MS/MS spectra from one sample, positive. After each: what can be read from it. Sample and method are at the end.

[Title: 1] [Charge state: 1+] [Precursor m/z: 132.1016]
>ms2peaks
86.0962 [999] (C5H12N+ loss of CH2O2)
132.1019 [435] (precursor)
END
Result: C6H14NO2+; most likely C6H13NO2 as [M+H]+. No structure assigned. Class: Carboxylic acids and derivatives. Estimated probability 0.99. RT 23 s.
Chance of each structure for C6H13NO2 [M+H]+: Leucine, CC(C)CC(N)C(=O)O (0.50); Isoleucine, CCC(C)C(N)C(=O)O (0.06); something else (0.44)

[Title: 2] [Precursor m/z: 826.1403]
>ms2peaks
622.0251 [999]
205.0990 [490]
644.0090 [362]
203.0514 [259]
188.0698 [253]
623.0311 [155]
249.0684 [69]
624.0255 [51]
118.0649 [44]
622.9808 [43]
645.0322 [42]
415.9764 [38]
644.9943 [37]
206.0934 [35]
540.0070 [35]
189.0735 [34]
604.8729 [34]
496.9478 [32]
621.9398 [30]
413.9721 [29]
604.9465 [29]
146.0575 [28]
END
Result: Unassigned. RT 86 s.

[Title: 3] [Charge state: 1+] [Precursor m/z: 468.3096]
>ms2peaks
184.0733 [999] (C5H15NO4P+)
468.3103 [911] (precursor)
104.1074 [487] (C5H14NO+)
450.3019 [138]
307.8984 [82]
286.2469 [77]
360.9915 [75]
396.0351 [67]
379.9548 [62]
100.9875 [58] (C3HO4+)
185.0730 [55]
447.3217 [55]
387.8058 [53]
194.9458 [52]
315.0298 [52]
84.0330 [50]
293.1980 [50]
426.0477 [50]
381.4121 [48]
454.2916 [48] (C21H45NO7P+ loss of CH2)
176.9526 [47]
285.2397 [47]
END
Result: lysophosphatidylcholine; LPC 14:0; C22H46NO7P; [M+H]+. RT 242 s.

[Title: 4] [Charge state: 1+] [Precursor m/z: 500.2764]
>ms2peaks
500.2734 [999] (precursor)
359.2571 [992] (C23H35O3+ loss of C2H8NO4P)
360.2600 [423]
482.2655 [367] (C25H41NO6P+ loss of H2O)
131.0863 [251] (C10H11+)
145.1042 [225]
498.2587 [175]
223.9353 [169]
273.7904 [169]
77.9128 [155]
444.7995 [139]
373.9107 [132]
417.9117 [129]
497.1742 [119]
81.0713 [116]
324.8135 [116]
223.0209 [112]
125.1320 [109] (C9H17+)
251.0647 [109]
392.7413 [109]
215.1387 [106]
215.1788 [106] (C16H23+)
END
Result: Fragments are those of a lysophosphatidylethanolamine. Mass fits LPE 20:5, C25H42NO7P, as [M+H]+. RT 244 s.

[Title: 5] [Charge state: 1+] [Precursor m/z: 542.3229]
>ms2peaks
542.3229 [999] (precursor)
184.0729 [564] (C5H15NO4P+)
104.1063 [175] (C5H14NO+)
199.0366 [53] (C5H12O6P+)
525.3210 [41]
481.2419 [39]
524.3122 [39] (C28H47NO6P+ loss of H2O)
177.1095 [36]
176.9570 [35]
166.0638 [33]
258.1152 [32]
336.7693 [30]
217.0286 [30]
186.0728 [27]
212.1677 [27]
427.8432 [26]
129.0690 [25] (C10H9+)
345.1687 [25]
343.0585 [24]
424.0697 [24]
169.9527 [23]
393.1968 [23]
END
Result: LPC 20:5, C28H48NO7P, [M+H]+; lysophosphatidylcholine by its class-specific fragments. RT 245 s.

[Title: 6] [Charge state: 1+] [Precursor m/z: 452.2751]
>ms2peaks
311.2579 [999] (C19H35O3+ loss of C2H8NO4P)
452.2794 [475] (precursor)
216.0598 [248]
237.2190 [134]
312.2696 [116]
391.2223 [99] (C19H36O6P+ loss of C2H7NO)
405.9761 [96]
396.8202 [94]
370.1981 [88] (C15H33NO7P+ loss of C6H10)
274.1010 [83]
312.2496 [75]
353.9291 [75]
80.9500 [72]
291.2092 [72] (C15H32O3P+ loss of C6H11NO4)
365.8246 [70]
144.9955 [68]
204.1861 [68]
370.8595 [68]
115.9598 [61]
280.2707 [61]
388.9042 [59]
208.0553 [57]
END
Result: Fragments are those of a lysophosphatidylethanolamine. Mass fits LPE 16:1, C21H42NO7P, as [M+H]+. The chain is known only by its carbons and double bonds. RT 246 s.

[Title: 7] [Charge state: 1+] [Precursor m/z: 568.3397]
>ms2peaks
568.3393 [999] (precursor)
184.0732 [943] (C5H15NO4P+)
104.1070 [416] (C5H14NO+)
507.2506 [249]
566.3201 [191]
550.3354 [90]
551.3332 [54]
185.0781 [51]
508.2532 [44]
361.2715 [37]
552.3314 [27]
178.0380 [27]
258.1103 [22]
290.0703 [22]
239.9927 [21]
407.2178 [21]
241.9081 [21]
105.1090 [20]
378.0498 [19]
427.1617 [19]
258.7473 [19]
END
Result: [M+H]+ of LPC 22:6, C30H50NO7P (rule-based lipid annotation). The chain is known only by its carbons and double bonds. RT 255 s.

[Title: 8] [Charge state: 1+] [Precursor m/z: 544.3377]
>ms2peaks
544.3409 [999] (precursor)
184.0739 [375] (C5H15NO4P+)
104.1074 [313] (C5H14NO+)
542.3243 [144]
526.3278 [96] (C28H49NO6P+ loss of H2O)
483.2445 [76]
185.0785 [41]
125.0007 [27]
484.2543 [24]
258.1073 [18]
213.1583 [16]
128.0625 [13]
496.3872 [12]
479.9928 [10]
387.3536 [10]
522.5424 [10]
448.5215 [10]
184.0301 [9]
489.4471 [9]
502.3439 [9]
466.0631 [9]
183.8895 [9]
END
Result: Lipid: LPC 20:4 (C28H50NO7P, [M+H]+). Double-bond position and branching are not determined. RT 256 s.

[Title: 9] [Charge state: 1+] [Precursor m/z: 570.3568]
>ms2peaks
184.0732 [999] (C5H15NO4P+)
570.3593 [855] (precursor)
568.3376 [228]
311.2603 [208] (C22H33N+•)
104.1065 [160] (C5H14NO+)
210.9194 [113]
185.0768 [108]
176.9926 [101]
398.1594 [98]
445.7806 [93]
259.1117 [86] (C19H15O+)
484.7376 [86]
508.6752 [77]
199.0317 [74]
376.7979 [74]
567.1586 [72]
88.1082 [67]
215.1791 [67] (C16H23+)
568.7844 [67]
349.7177 [65]
567.5226 [62]
335.9486 [60]
END
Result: Fragments are those of a lysophosphatidylcholine. Mass fits LPC 22:5, C30H52NO7P, as [M+H]+. The chain is known only by its carbons and double bonds. RT 260 s.

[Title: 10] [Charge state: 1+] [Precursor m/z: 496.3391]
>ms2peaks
496.3404 [999] (precursor)
184.0730 [650] (C5H15NO4P+)
104.1067 [223] (C5H14NO+)
478.3293 [81] (C24H49NO6P+ loss of H2O)
185.0759 [38]
479.3275 [26]
313.2747 [23]
258.1089 [21]
105.1098 [18]
125.0004 [15]
END
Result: Fragments are those of a lysophosphatidylcholine. Mass fits LPC 16:0, C24H50NO7P, as [M+H]+. RT 261 s.

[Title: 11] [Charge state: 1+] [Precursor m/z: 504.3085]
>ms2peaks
363.2866 [999]
504.3028 [836] (precursor)
364.2968 [275] (C19H43NO3P+ loss of C6H4O4)
332.2889 [136]
295.2064 [120]
346.9427 [115]
333.2943 [112]
189.1284 [107]
131.0841 [102]
307.8600 [102]
422.6981 [96]
486.3011 [96]
483.6942 [93]
495.2686 [93]
397.1764 [91]
149.0917 [88]
198.0583 [88]
356.2528 [88]
497.3453 [88]
83.0879 [83]
363.1914 [83] (C17H32O6P+ loss of C8H15NO)
143.0822 [80]
END
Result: LPE 20:3, C25H46NO7P, [M+H]+; lysophosphatidylethanolamine by its class-specific fragments. RT 261 s.

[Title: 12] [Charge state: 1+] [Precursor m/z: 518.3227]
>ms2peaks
518.3215 [999] (precursor)
459.2484 [854] (C21H41NaO7P+ loss of C3H9N)
104.1069 [659] (C5H14NO+)
460.2533 [278]
515.8120 [120]
313.2727 [90] (C19H37O3+)
184.0708 [80]
515.3052 [44]
146.9821 [36] (C2H5NaO4P+)
314.2727 [33]
478.3271 [30]
516.3033 [27]
86.0967 [27] (C5H12N+)
461.2539 [27]
496.0825 [24]
488.2769 [23]
105.1078 [20]
95.0829 [19]
211.1105 [18]
337.2134 [18]
389.7574 [18]
479.3325 [18]
END
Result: Level 3: C24H50NO7P | [M+Na]+ | LPC 16:0 or isomer. Belongs to lysophosphatidylcholine. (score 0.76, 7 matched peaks). RT 262 s.

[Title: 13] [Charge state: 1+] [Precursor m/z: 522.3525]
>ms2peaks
522.3553 [999] (precursor)
184.0735 [993] (C5H15NO4P+)
104.1070 [308] (C5H14NO+)
504.3423 [100] (C26H51NO6P+ loss of H2O)
185.0752 [63]
505.3517 [39]
339.2902 [29]
125.0005 [26]
445.2668 [23]
END
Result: lysophosphatidylcholine; LPC 18:1; C26H52NO7P; [M+H]+. Double-bond position and branching are not determined. RT 266 s.

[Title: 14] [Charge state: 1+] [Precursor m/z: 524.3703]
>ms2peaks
524.3721 [999] (precursor)
184.0736 [988] (C5H15NO4P+)
104.1061 [256] (C5H14NO+)
506.3603 [92] (C26H53NO6P+ loss of H2O)
341.3039 [57] (C21H41O3+ loss of C5H14NO4P)
185.0771 [54]
166.0643 [36]
105.1087 [27]
507.3732 [23]
106.1106 [22]
125.0007 [20]
END
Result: Lipid: LPC 18:0 (C26H54NO7P, [M+H]+). RT 282 s.

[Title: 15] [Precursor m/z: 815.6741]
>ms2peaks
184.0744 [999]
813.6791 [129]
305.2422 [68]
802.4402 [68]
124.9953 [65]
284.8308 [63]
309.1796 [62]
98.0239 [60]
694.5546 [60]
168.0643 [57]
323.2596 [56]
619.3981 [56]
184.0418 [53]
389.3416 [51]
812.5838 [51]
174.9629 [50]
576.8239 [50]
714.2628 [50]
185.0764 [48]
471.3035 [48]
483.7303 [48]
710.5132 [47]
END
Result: Unassigned. RT 291 s.

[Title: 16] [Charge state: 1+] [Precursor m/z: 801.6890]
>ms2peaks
184.0739 [999] (C5H15NO4P+)
801.6879 [332] (precursor)
185.0753 [216]
453.3249 [94]
765.9910 [90]
671.9898 [84]
666.9873 [72]
707.2129 [70]
657.5740 [66]
509.9826 [64]
325.2192 [62]
504.3048 [60]
505.1742 [60]
703.3210 [60]
498.0327 [56]
502.2702 [56]
349.9728 [54]
559.1754 [54]
792.4623 [54]
357.1500 [52]
221.1320 [50] (C17H17+)
494.1583 [50]
END
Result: SM 41:1;O2, C46H93N2O6P, [M+H]+; sphingomyelin by its class-specific fragments. RT 292 s.

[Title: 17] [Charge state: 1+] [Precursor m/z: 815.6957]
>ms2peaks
184.0730 [999] (C5H15NO4P+)
815.6934 [147] (precursor)
813.6842 [124]
376.3178 [26]
462.0495 [22]
171.0149 [20]
END
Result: Fragments are those of a sphingomyelin. Mass fits SM 42:1;O2, C47H95N2O6P, as [M+H]+. RT 319 s.

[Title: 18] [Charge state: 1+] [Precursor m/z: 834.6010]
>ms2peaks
184.0741 [999]
834.6065 [536] (precursor)
575.5065 [89]
655.4164 [47]
696.1235 [46]
597.4483 [45]
437.3533 [44]
721.4815 [41] (C41H70O8P+ loss of C7H15N)
795.0469 [40]
778.5947 [39]
832.5368 [38]
832.6134 [37]
125.0020 [36]
667.3425 [35]
86.0935 [34]
658.4716 [34]
661.4272 [34]
573.4858 [33]
597.2640 [33]
185.0756 [33]
177.0920 [32]
335.1346 [32]
END
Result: phosphatidylcholine; PC 40:6; C48H84NO8P; [M+H]+. RT 338 s.

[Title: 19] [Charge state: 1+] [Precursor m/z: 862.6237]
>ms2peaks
520.5102 [999] (C34H66NO2+)
264.2685 [798] (C18H34N+)
844.6100 [501]
521.5118 [417]
845.6203 [206] (C46H87NO12+•)
538.5211 [182] (C34H68NO3+)
282.2795 [124] (C18H36NO+)
265.2702 [115]
252.2668 [107]
502.4967 [105] (C34H64NO+)
539.5226 [68]
682.5590 [61] (C40H76NO7+ loss of C6H12O6)
846.6153 [44]
490.4998 [36] (C33H64NO+)
184.0738 [36]
503.5000 [34]
522.5156 [31]
683.5789 [30]
862.6345 [27]
121.0973 [23]
844.4971 [22]
521.4180 [20]
END
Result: Hex2Cer 18:1;O2/16:0, C46H87NO13, [M+H]+ (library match). Double-bond positions are not determined. Class: dihexosylceramide. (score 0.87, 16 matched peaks). RT 364 s.

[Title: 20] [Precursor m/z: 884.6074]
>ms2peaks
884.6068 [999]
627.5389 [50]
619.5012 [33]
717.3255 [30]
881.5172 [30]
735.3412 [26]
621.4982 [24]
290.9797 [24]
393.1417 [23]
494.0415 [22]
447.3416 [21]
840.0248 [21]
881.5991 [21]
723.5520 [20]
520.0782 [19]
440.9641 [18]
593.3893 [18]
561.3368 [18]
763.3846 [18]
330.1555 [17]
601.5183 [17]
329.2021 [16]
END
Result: No annotation. RT 364 s.

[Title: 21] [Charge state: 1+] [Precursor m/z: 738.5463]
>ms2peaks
738.5490 [999] (precursor)
184.0722 [101] (C5H15NO4P+)
625.4099 [90] (C34H60NO7P+•)
463.3448 [84]
575.4791 [81]
663.4782 [74]
327.1816 [68]
736.6022 [68]
301.0129 [66]
404.9178 [63]
477.2895 [63]
575.4409 [63] (C32H64O6P+ loss of C10H13NO)
607.4706 [63]
597.4782 [61]
347.2449 [59] (C21H33NO3+•)
480.2968 [59]
591.4379 [59]
624.4639 [59]
736.5222 [59]
427.2339 [57]
455.0772 [57]
204.0900 [54]
END
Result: [M+H]+ of PC O-34:5, C42H76NO7P (rule-based lipid annotation). Only the total of carbons and double bonds is known. RT 374 s.

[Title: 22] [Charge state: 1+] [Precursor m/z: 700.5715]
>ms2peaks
264.2694 [999] (C18H34N+)
520.5095 [379] (C34H66NO2+ loss of C6H12O6)
682.5562 [314]
683.5594 [274]
282.2800 [255] (C18H36NO+)
265.2695 [130]
502.4944 [97]
521.5201 [92]
132.0576 [71]
504.5209 [71]
253.2707 [67]
503.4671 [59] (C30H63O5+ loss of C10H15NO3)
522.5268 [59]
225.0202 [54]
653.1221 [48]
334.9451 [46]
421.1628 [46]
144.9168 [44]
427.3248 [44]
223.0562 [43]
522.4804 [40]
535.2068 [39]
END
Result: [M+H]+ of HexCer 18:1;O2/16:0, C40H77NO8 (rule-based lipid annotation). Double-bond positions are not determined. RT 380 s.

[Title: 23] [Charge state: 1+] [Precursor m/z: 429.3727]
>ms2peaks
429.3730 [999] (precursor)
165.0916 [444] (C10H13O2+)
163.1117 [76] (C11H15O+)
191.1064 [61] (C12H15O2+)
177.0898 [55] (C11H13O2+)
205.1212 [48] (C13H17O2+)
317.2455 [43] (C21H33O2+ loss of C8H16)
275.2005 [40] (C18H27O2+ loss of C11H22)
166.0932 [34]
219.1359 [30]
149.0976 [30]
233.1552 [27]
411.3750 [24]
261.1857 [22] (C17H25O2+ loss of C12H24)
401.3371 [22]
206.1244 [21]
173.1264 [20]
427.3479 [20]
201.1261 [19] (C14H17O+)
203.1473 [19]
373.3126 [18]
179.1092 [18]
END
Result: The ion is C29H49O2+. Class: Prenol lipids. Estimated probability 0.98. RT 387 s.
Chance of each structure for C29H48O2 [M+H]+: Cc1c(C)c2c(c(C)c1O)CCC(C)(C=CCC(C)CCCC(C)CCCC(C)C)O2 (0.26); something else (0.74)

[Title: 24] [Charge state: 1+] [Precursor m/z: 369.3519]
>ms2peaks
369.3524 [999] (precursor)
161.1318 [198] (C12H17+)
147.1165 [134] (C11H15+)
135.1162 [98] (C10H15+)
81.0693 [84] (C6H9+)
109.0999 [73]
287.2733 [69] (C21H35+ loss of C6H10)
175.1472 [53] (C13H19+ loss of C14H26)
149.1315 [52] (C11H17+)
203.1827 [42]
95.0851 [40] (C7H11+)
123.1156 [39]
137.1338 [39]
229.1941 [37] (C17H25+ loss of C10H20)
243.2114 [37] (C18H27+ loss of C9H18)
121.0964 [36]
162.1366 [36]
217.1972 [35]
219.2118 [34]
215.1811 [33]
257.2263 [32] (C19H29+ loss of C8H16)
133.1016 [31] (C10H13+)
END
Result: The ion is C27H45+. Class: Steroids and steroid derivatives. Estimated probability 1.00. RT 419 s.

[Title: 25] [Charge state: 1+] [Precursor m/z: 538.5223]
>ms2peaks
264.2698 [999]
520.5081 [928] (C34H66NO2+ loss of H2O)
282.2776 [460] (C18H36NO+)
265.2736 [394]
521.5102 [391]
283.2798 [199]
90.9774 [180]
281.2971 [173]
252.2627 [166]
299.3056 [159]
502.4988 [142] (C34H64NO+ loss of 2 H2O)
253.2733 [140]
80.9464 [138]
516.9822 [130]
256.2735 [112]
497.0143 [104]
282.3142 [95] (C19H40N+)
238.2563 [93]
183.1282 [85]
278.1308 [85]
263.2383 [83]
177.0833 [81]
END
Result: Level 3: Cer 18:1;O2/16:0 | C34H67NO3 | [M+H]+. RT 432 s.

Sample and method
Source: Homo sapiens
Instrument: maXis
Study design: Human blood plasma was collected over time after a dose of probe drugs (omeprazole, dextromethorphan, caffeine, midazolam) before and after antibiotic treatment to test how the gut microbiome affects drug metabolism. The data also serve to test ion identity networking.
Preparation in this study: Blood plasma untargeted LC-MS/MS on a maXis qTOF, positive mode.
Clinical group: before antibiotics
Material: blood plasma
Method: LC-MS/MS positive mode maXis
Time: 000 min after dosing
Treatment: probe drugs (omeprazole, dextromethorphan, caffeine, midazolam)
Project: INN - Drug Metabolism Blood
